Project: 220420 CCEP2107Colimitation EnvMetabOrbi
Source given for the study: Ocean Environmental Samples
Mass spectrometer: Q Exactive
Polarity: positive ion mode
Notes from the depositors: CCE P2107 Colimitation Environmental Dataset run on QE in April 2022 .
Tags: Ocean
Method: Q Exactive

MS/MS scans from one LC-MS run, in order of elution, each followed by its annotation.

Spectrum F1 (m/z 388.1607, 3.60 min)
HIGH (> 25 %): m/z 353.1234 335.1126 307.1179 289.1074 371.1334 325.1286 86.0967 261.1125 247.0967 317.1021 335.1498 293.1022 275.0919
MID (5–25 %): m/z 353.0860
Fragments: 353.1234 C17H21O8+, 335.1126 C17H19O7+, 307.1179 C16H19O6+. Composition C17H26NO9+; not identified further.

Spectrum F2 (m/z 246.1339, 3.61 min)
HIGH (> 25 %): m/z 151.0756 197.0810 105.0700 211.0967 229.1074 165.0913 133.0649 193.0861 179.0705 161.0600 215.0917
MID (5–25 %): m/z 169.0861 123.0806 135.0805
Main product ions: 211.0967 C11H15O4+, 197.0810 C10H13O4+, 151.0756 C9H11O2+, 105.0700 C8H9+. Composition C11H20NO5+; not identified further.

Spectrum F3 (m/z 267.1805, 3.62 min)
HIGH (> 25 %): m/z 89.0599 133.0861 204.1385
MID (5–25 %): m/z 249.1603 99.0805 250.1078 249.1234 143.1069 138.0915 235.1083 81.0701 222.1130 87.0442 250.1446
Assigned ions: 133.0861 C6H13O3+, 99.0805 C6H11O+, 89.0599 C4H9O2+. Ion C12H27O6+, likely [M+H]+ of C12H26O6; structure open.

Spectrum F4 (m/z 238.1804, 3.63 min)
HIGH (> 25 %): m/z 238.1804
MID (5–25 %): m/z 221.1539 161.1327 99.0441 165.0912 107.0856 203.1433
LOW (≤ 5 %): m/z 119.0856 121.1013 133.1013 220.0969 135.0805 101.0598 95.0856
Fragments: 221.1539 C14H21O2+, 161.1327 C12H17+. Composition C14H24NO2+; not identified further.

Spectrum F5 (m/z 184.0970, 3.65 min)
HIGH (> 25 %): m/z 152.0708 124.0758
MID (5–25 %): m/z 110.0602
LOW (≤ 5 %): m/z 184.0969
Ion C9H14NO3+, likely [M+H]+ of C9H13NO3; structure open.
